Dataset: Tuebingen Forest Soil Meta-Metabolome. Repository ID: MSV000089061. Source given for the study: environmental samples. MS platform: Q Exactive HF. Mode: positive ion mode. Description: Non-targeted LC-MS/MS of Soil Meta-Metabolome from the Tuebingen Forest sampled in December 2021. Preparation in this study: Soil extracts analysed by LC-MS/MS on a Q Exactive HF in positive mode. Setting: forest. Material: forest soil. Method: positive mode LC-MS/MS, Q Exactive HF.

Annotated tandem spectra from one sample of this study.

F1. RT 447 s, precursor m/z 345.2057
203.1064 999 C13H15O2+
204.1098 154
171.0804 128 C12H11O+
285.1847 92 C19H25O2+ (C2H4O2 lost)
59.0498 92 C3H7O+
227.1429 88 C16H19O+
345.2058 87 C21H29O4+ precursor
215.1064 61 C14H15O2+
267.1738 43 C19H23O+ (C2H6O3 lost)
229.1224 41 C15H17O2+
157.1007 33
161.0961 28
286.1880 23
157.0646 23
145.0650 22
81.0703 20
109.1013 20
107.0856 20
Call: C21H29O4+; most likely C21H28O4 as [M+H]+. No structure assigned. Confidence 0.94.
Chance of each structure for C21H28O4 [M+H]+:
Methyl 15-hydroxy-7-oxodehydroabietate, COC(=O)C1(C)CCCC2(C)c3ccc(C(C)(C)O)cc3C(=O)CC12 (38%)
COC(=O)C1(C)CCCC2(C)c3cc(OC)c(C(C)=O)cc3CCC12 (27%)
COC(=O)C1(C)CCCC2(C)c3cc(O)c(C(C)C)cc3C(=O)CC12 (5%)
other (30%)

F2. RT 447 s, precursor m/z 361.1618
361.1617 999 C18H26NaO6+ precursor
223.0939 416 C10H16NaO4+
257.1896 276
74.0970 264
133.1012 261
187.1116 249 C13H15O+
107.0858 236 C8H11+
285.1848 232
151.1116 220 C10H15O+
81.0704 203 C6H9+
95.0859 184 C7H11+
145.1011 182
159.1167 178
119.0857 172 C9H11+
121.1013 164
105.0702 161 C8H9+
173.1324 145
147.1168 142
109.1014 141 C8H13+
171.1167 126
93.0703 119 C7H9+
147.0803 118
Call: C18H26NaO6+; most likely C18H26O6 as [M+Na]+. No structure assigned. Another ion of the same compound would help confirm this. Confidence 0.92.

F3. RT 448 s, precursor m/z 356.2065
137.0960 999 C9H13O+
121.0649 693 C8H9O+
74.0970 579
119.0856 490 C9H11+
95.0859 457 C7H11+
137.0597 434 C8H9O2+
165.0909 394 C10H13O2+
201.1113 361
79.0183 326 C5H3O+
155.1066 260 C9H15O2+
109.1015 260 C8H13+
183.1013 253 C10H15O3+
151.0388 220 C8H7O3+
314.2117 179
93.0703 178 C7H9+
91.0546 152 C7H7+
217.0852 145
138.0995 118
313.1793 111
139.0751 109 C8H11O2+
145.1013 106
81.0704 100 C6H9+
Call: The ion is C18H30NO6+. Confidence 0.99.

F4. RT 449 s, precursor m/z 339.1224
137.0596 999 C8H9O2+
307.0960 789 C19H15O4+ (CH4O lost)
161.0596 352 C10H9O2+
247.0750 237 C17H11O2+ (C3H8O3 lost)
279.1011 228 C18H15O3+ (C2H4O2 lost)
308.0999 205
219.0803 173 C16H11O+
137.0960 164 C9H13O+
339.1217 157 C20H19O5+ precursor
264.0775 148 C17H12O3+•
289.0857 129 C19H13O3+ (CH6O2 lost)
215.0699 128 C13H11O3+
95.0859 125 C7H11+
261.0908 124 C18H13O2+ (C2H6O3 lost)
136.0618 123
248.0817 123
275.0695 114
121.0648 98 C8H9O+
119.0857 96 C9H11+
165.0548 94 C9H9O3+
139.0754 91 C8H11O2+
236.0824 90
Call: The ion is C20H19O5+. Confidence 1.00.

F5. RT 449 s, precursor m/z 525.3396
525.3396 999 C27H50NaO8+ precursor
337.2346 180 C18H34NaO4+
211.0939 146 C9H16NaO4+
74.0970 45
338.2380 39
319.2242 30 C18H32NaO3+
351.2140 24 C18H32NaO5+
357.2226 15
212.0973 15
109.1013 12 C8H13+
81.0704 11 C6H9+
95.0859 10 C7H11+
107.0857 10 C8H11+
121.1013 10
133.1012 9
119.0857 8 C9H11+
93.0705 8 C7H9+
333.2048 7 C18H30NaO4+
507.3277 7
135.1166 7
147.1169 7
320.2285 6
Call: C27H50NaO8+; most likely C27H50O8 as [M+Na]+. No structure assigned. Another ion of the same compound would help confirm this. Confidence 0.92.

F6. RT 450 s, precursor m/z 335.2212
201.1637 999 C15H21+
89.0602 742
109.1014 282 C8H13+
71.0497 257 C4H7O+
93.0703 194 C7H9+
202.1671 189
145.1011 187
119.0857 164 C9H11+
121.1013 147
95.0859 119 C7H11+
81.0704 113 C6H9+
105.0702 103 C8H9+
199.1480 100 C15H19+
271.2053 83 C19H27O+ (CH2O2 + H2O lost)
159.1167 81
167.1066 70 C10H15O2+
131.0856 69
107.0858 62 C8H11+
247.1691 60 C16H23O2+ (C4H8O2 lost)
139.1117 60 C9H15O+
133.1011 55
335.2214 52 C20H31O4+ precursor
Call: C20H31O4+; most likely C20H30O4 as [M+H]+. No structure assigned. Confidence 0.95.
Chance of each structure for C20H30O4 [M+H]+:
CC(C)C1(O)C=C2C(=O)CC3C(C)(C(=O)O)CCCC3(C)C2CC1 (8%)
CC1(C(=O)O)CCCC2(C)C3CC4OC(C)(C)C4(O)C=C3CCC12 (4%)
other (88%)

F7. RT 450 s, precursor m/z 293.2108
81.0704 999 C6H9+
107.0858 815 C8H11+
95.0859 813 C7H11+
93.0703 786 C7H9+
67.0548 705 C5H7+
133.1012 645
109.1014 565 C8H13+
69.0705 552 C5H9+
275.2000 522 C18H27O2+ (H2O lost)
121.1013 507
135.1167 474
79.0548 471 C6H7+
179.1064 470 C11H15O2+
293.2116 431 C18H29O3+ precursor
55.0549 412 C4H7+
119.0857 411 C9H11+
95.0495 372 C6H7O+
105.0702 367 C8H9+
151.1117 365 C10H15O+
83.0860 357 C6H11+
161.0961 311 C11H13O+
91.0547 292 C7H7+
Call: The ion is C18H29O3+. Confidence 1.00.

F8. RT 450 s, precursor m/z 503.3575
81.0704 999 C6H9+
95.0859 982 C7H11+
137.0597 623 C8H9O2+
109.1014 594 C8H13+
67.0548 582 C5H7+
279.2316 526 C18H31O2+
74.0970 477
121.1013 393
107.0858 333 C8H11+
147.0440 331 C9H7O2+
69.0705 319 C5H9+
93.0703 316 C7H9+
125.0962 313 C8H13O+
123.1169 303 C9H15+
97.1015 303 C7H13+
135.1168 295
83.0860 274 C6H11+
133.1012 246
261.2209 243 C18H29O+
55.0549 215 C4H7+
147.1168 209
119.0857 208 C9H11+
Call: The ion is C27H51O8+. Another ion of the same compound would help confirm this. Confidence 0.92.

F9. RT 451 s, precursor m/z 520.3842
81.0704 999 C6H9+
95.0859 970 C7H11+
279.2317 761 C18H31O2+
74.0970 681
109.1015 640 C8H13+
485.3477 545 C27H49O7+ (H2O + NH3 lost)
67.0549 526 C5H7+
121.1013 397
107.0859 349 C8H11+
125.0963 328 C8H13O+
123.1169 326 C9H15+
137.0596 324 C8H9O2+
97.1016 302 C7H13+
261.2213 299 C18H29O+
93.0703 271 C7H9+
135.1169 262
83.0497 255 C5H7O+
69.0705 249 C5H9+
147.1169 241
147.0440 230 C9H7O2+
83.0860 228 C6H11+
133.1011 227
Call: The ion is C27H54NO8+. Confidence 1.00.

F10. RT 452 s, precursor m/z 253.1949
253.1948 999 C19H25+ precursor
211.1479 343 C16H19+ (C3H6 lost)
155.0855 330 C12H11+ (C7H14 lost)
197.1325 259 C15H17+ (C4H8 lost)
159.1168 246
169.1011 207 C13H13+ (C6H12 lost)
183.1168 205 C14H15+ (C5H10 lost)
173.1325 176
141.0699 159 C11H9+
95.0860 151 C7H11+
147.1168 122
117.0701 116 C9H9+
171.1169 107
81.0704 98 C6H9+
210.1403 97 C16H18+•
131.0856 90
133.1012 77
69.0705 73 C5H9+
185.1328 71 C14H17+ (C5H8 lost)
129.0701 69 C10H9+
143.0856 67 C11H11+
212.1517 66
Call: The ion is C19H25+. Confidence 1.00.

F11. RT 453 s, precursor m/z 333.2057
269.1896 999 C19H25O+ (CH2O2 + H2O lost)
287.2000 992
333.2055 560 C20H29O4+ precursor
213.1273 498 C15H17O+
201.1636 460 C15H21+
109.1014 402 C8H13+
315.1950 345
95.0860 344 C7H11+
259.2053 335
107.0858 305 C8H11+
121.1013 298
81.0703 287 C6H9+
119.0856 262 C9H11+
93.0703 257 C7H9+
145.1011 243
133.1012 239
89.0602 236
270.1929 235
288.2029 222
159.1169 222
227.1427 211 C16H19O+
147.1168 202
Call: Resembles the [M+H]+ spectrum of 7-hydroxy-1,4a-dimethyl-9-oxo-7-propan-2-yl-2,3,4,4b,5,6,10,10a-octahydrophenanthrene-1-carboxylic acid (CC(C)C1(O)C=C2C(=O)CC3C(C)(C(=O)O)CCCC3(C)C2CC1, m/z 335.2217); the precursor differs by -H2. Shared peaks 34, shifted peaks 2. So [M+H]+ of C20H28O4. The scaffold is a hypothesis.

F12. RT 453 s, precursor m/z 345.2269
125.0962 999 C8H13O+
189.1118 860 C9H17O4+
97.1016 771 C7H13+
203.1067 501
330.0727 364
107.0858 350 C8H11+
83.0861 312 C6H11+
81.0704 294 C6H9+
139.1118 269 C9H15O+
121.1014 261
109.1015 259 C8H13+
55.0549 257 C4H7+
153.0911 252 C9H13O2+
69.0705 242 C5H9+
93.0703 205 C7H9+
95.0859 205 C7H11+
74.0970 194
329.0656 186
67.0549 176 C5H7+
171.1015 166 C9H15O3+
135.0805 153 C9H11O+
287.2002 151
Call: C18H33O6+; most likely C18H32O6 as [M+H]+. No structure assigned. Confidence 0.91.

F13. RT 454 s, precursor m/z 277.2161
81.0704 999 C6H9+
95.0859 965 C7H11+
67.0548 693 C5H7+
121.1013 590
109.1014 541 C8H13+
93.0703 472 C7H9+
107.0858 425 C8H11+
203.1429 406 C14H19O+ (C4H10O lost)
69.0705 385 C5H9+
135.1168 360
119.0856 298 C9H11+
123.0805 297 C8H11O+
123.1169 292 C9H15+
147.1167 275
133.1012 248
79.0547 235 C6H7+
161.1324 219 C12H17+
231.1741 216 C16H23O+ (C2H6O lost)
83.0860 215 C6H11+
105.0702 209 C8H9+
55.0549 203 C4H7+
99.0807 201 C6H11O+
Call: The ion is C18H29O2+. Confidence 1.00.

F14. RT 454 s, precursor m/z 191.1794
191.1793 999 C14H23+ precursor
135.1168 868
95.0859 677 C7H11+ (C7H12 lost)
121.1014 648
109.1015 600 C8H13+ (C6H10 lost)
107.0858 524 C8H11+ (C6H12 lost)
149.1325 420 C11H17+ (C3H6 lost)
93.0703 358 C7H9+ (C7H14 lost)
69.0705 329 C5H9+
147.1169 289
81.0704 201 C6H9+
83.0860 196 C6H11+
133.1013 181
145.1012 167
105.0702 159 C8H9+ (C6H14 lost)
107.0495 137
173.0961 136
163.1117 128
119.0857 127 C9H11+ (C5H12 lost)
67.0549 126 C5H7+
131.0857 126
79.0548 119 C6H7+
Call: The ion is C14H23+. Confidence 1.00.

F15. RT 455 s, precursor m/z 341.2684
137.0596 999 C8H9O2+
191.1792 535 C14H23+
159.0803 187 C11H11O+
185.0960 171
95.0859 130 C7H11+
138.0631 104
175.0753 100
109.1015 100 C8H13+
192.1828 87
121.1013 78
81.0704 76 C6H9+
135.1169 71
107.0858 70 C8H11+
147.0441 65
123.1168 52 C9H15+
189.0908 50
291.1014 47
119.0856 46 C9H11+
131.0856 45
133.1013 44
147.0805 43
93.0703 43 C7H9+
Call: C20H37O4+; most likely C20H36O4 as [M+H]+. No structure assigned. Confidence 0.92.

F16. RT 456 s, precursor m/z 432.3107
74.0970 999
57.0706 108 C4H9+
95.0859 106 C7H11+
133.1012 89
121.1013 86
107.0858 86 C8H11+
81.0704 84 C6H9+
109.1015 83 C8H13+
131.0856 71
93.0703 68 C7H9+
119.0857 66 C9H11+
105.0702 63 C8H9+
147.1168 59
145.1011 58
135.1169 57
149.0963 53
171.1169 52
159.1169 52
173.1326 49
75.1003 48
147.0441 47 C9H7O2+
69.0706 45 C5H9+
Call: The ion is C26H42NO4+. Confidence 1.00.

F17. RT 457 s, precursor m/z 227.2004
69.0705 999 C5H9+
83.0860 561 C6H11+
57.0705 510 C4H9+
95.0859 397 C7H11+
97.1015 390 C7H13+
55.0549 374 C4H7+
135.1168 370
81.0704 357 C6H9+
121.1013 312
71.0861 311 C5H11+
191.1792 282 C14H23+ (2 H2O lost)
109.1014 268 C8H13+
107.0858 249 C8H11+
93.0703 248 C7H9+
97.0651 223 C6H9O+
67.0548 198 C5H7+
149.1324 152 C11H17+ (C3H10O2 lost)
111.1170 151 C8H15+
125.0962 140 C8H13O+
85.1017 139 C6H13+
111.0807 136 C7H11O+
139.1115 125 C9H15O+ (C5H12O lost)
Call: The ion is C14H27O2+. Confidence 1.00.

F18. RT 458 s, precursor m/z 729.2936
729.2930 999 C32H50NaO17+ precursor
453.1729 146 C20H30NaO10+
367.1364 127 C16H24NaO8+
539.2094 108 C24H36NaO12+
74.0970 102
471.1830 86 C20H32NaO11+
385.1467 85 C16H26NaO9+
281.0994 77 C12H18NaO6+
625.2455 76 C28H42NaO14+
643.2557 64
557.2198 54 C24H38NaO13+
454.1763 41
81.0301 41
540.2125 35
299.1103 35 C12H20NaO7+
368.1391 31
644.2590 24
626.2507 24
472.1876 23
137.0597 23 C8H9O2+
107.0860 20 C8H11+
147.0441 19 C9H7O2+
Call: C32H50NaO17+; most likely C32H50O17 as [M+Na]+. No structure assigned. Confidence 0.90.
Chance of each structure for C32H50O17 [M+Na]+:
CC(O)CC(=O)OC(C)CC(=O)OC(C)CC(=O)OC(C)CC(=O)OC(C)CC(=O)OC(C)CC(=O)OC(C)CC(=O)OC(C)CC(=O)O (in silico) (22%)
other (78%)

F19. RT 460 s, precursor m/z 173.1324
131.0855 999
173.1323 671
132.0891 117
119.0857 64 C9H11+ (C4H6 lost)
117.0700 63 C9H9+ (C4H8 lost)
145.1012 52
160.0517 49
91.0546 44 C7H7+ (C6H10 lost)
105.0701 41 C8H9+ (C5H8 lost)
133.1013 40
147.0803 38
57.0705 36
57.0341 35
145.0649 31
129.0699 29
115.0543 21
81.0704 20
Call: The ion is C13H17+. Confidence 0.97.

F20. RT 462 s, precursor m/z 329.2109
269.1895 999 C19H25O+ (C2H4O2 lost)
227.1428 979 C16H19O+
203.1065 958 C13H15O2+
119.0857 800 C9H11+
171.0804 782 C12H11O+
149.0961 742
107.0858 688 C8H11+
285.1845 671 C19H25O2+ (C2H4O lost)
267.1738 491 C19H23O+ (C2H6O2 lost)
95.0859 479 C7H11+
109.1015 450 C8H13+
147.0804 441
329.2113 440 C21H29O3+ precursor
81.0704 427 C6H9+
163.1117 381 C11H15O+
133.1012 378
121.1013 376
199.1118 363 C14H15O+
201.0912 357 C13H13O2+
69.0705 352 C5H9+
163.0754 347 C10H11O2+
213.1273 316 C15H17O+
Call: The ion is C21H29O3+. Confidence 1.00.

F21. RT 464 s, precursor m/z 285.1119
285.1120 999 C17H17O4+ precursor
270.0884 664 C16H14O4+•
254.0935 552 C16H14O3+•
211.1116 362 C15H15O+ (C2H2O3 lost)
95.0859 160 C7H11+
255.0651 152 C15H11O4+ (C2H6 lost)
121.1013 143
107.0858 143 C8H11+
109.1015 131
93.0704 125 C7H9+
81.0704 122 C6H9+
271.0920 118
145.1012 112
255.0973 108
133.1012 102
159.1169 99
267.1747 92
171.1168 91
69.0705 91 C5H9+
185.1324 86 C14H17+ (C3O4 lost)
239.0697 85 C15H11O3+ (C2H6O lost)
119.0857 84 C9H11+
Call: C17H17O4+; most likely C17H16O4 as [M+H]+. No structure assigned. Confidence 0.94.

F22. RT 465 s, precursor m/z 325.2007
95.0859 999 C7H11+
137.0960 699 C9H13O+
137.0597 657 C8H9O2+
81.0704 639 C6H9+
127.0754 576 C7H11O2+
109.1014 517 C8H13+
93.0703 379 C7H9+
159.0803 368 C11H11O+
67.0548 359 C5H7+
119.0857 357 C9H11+
109.0650 343 C7H9O+
147.0440 329
83.0861 293 C6H11+
267.1735 258
281.1526 254
69.0704 252 C5H9+
71.0497 241 C4H7O+
185.0960 232
107.0858 224 C8H11+
121.1013 219
151.0752 214
55.0549 211 C4H7+
Call: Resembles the [M+H]+ spectrum of methyl (2E,4E,8E)-7,13-dihydroxy-4,8,12-trimethyltetradeca-2,4,8-trienoate (COC(=O)C=CC(C)=CCC(O)C(C)=CCCC(C)C(C)O, m/z 311.2217); the precursor differs by +O -H2. 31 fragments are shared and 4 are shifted. Likely C18H28O5, observed as [M+H]+. The scaffold is a hypothesis.

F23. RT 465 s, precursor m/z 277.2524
81.0704 999 C6H9+
95.0859 943 C7H11+
121.1013 619
67.0548 609 C5H7+
109.1014 608 C8H13+
69.0705 554 C5H9+
149.1324 520 C11H17+
93.0703 441 C7H9+
107.0858 395 C8H11+
135.1168 394
123.1169 261 C9H15+
123.0805 221 C8H11O+
83.0860 218 C6H11+
119.0856 203 C9H11+
79.0547 197 C6H7+
55.0549 181 C4H7+
147.1168 170
105.0701 162 C8H9+
109.0650 160 C7H9O+
231.1741 159
133.1013 158
85.0653 155 C5H9O+
Call: The ion is C19H33O+. Confidence 1.00.
Chance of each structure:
CCCCCC(O)C=CC=CCCCCCCCC(C)=O as [M+H-H2O]+ (in silico) (12%)
5alpha-Androstan-3beta-ol, CC12CCCC1C1CCC3CC(O)CCC3(C)C1CC2 as [M+H]+ (3%)
other (85%)

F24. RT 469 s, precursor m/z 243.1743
243.1739 999 C17H23O+ precursor
215.1793 989 C16H23+ (CO lost)
159.1168 688
81.0704 609 C6H9+
161.0960 518 C11H13O+ (C6H10 lost)
145.1011 450
133.1012 437
95.0859 427 C7H11+
173.1325 380
107.0858 366 C8H11+
147.1169 356
105.0702 332 C8H9+
187.1479 309 C14H19+ (C3H4O lost)
119.0856 307 C9H11+
199.1479 281 C15H19+ (C2H4O lost)
109.1015 274 C8H13+
185.1324 270 C14H17+ (C3H6O lost)
197.1324 253 C15H17+ (C2H6O lost)
143.0854 252 C11H11+
93.0703 251 C7H9+
121.1013 246
131.0857 239
Call: The ion is C17H23O+. Confidence 1.00.

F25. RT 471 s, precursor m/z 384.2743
271.2054 999 C19H27O+
289.2159 905 C19H29O2+ (C2H9NO3 lost)
147.1169 374
74.0970 327
133.1012 313
173.1327 308
95.0860 290 C7H11+
171.1170 254
272.2089 248
119.0858 217 C9H11+
227.1791 217
253.1945 216 C19H25+
115.0755 212 C6H11O2+
290.2193 199
145.1013 193
187.1478 186 C14H19+
249.1093 183
159.1167 174
299.2007 167 C20H27O2+ (CH11NO3 lost)
207.1380 166 C13H19O2+
349.2383 161 C21H33O4+ (H2O + NH3 lost)
69.0704 158 C5H9+
Call: The ion is C21H38NO5+. Confidence 1.00.
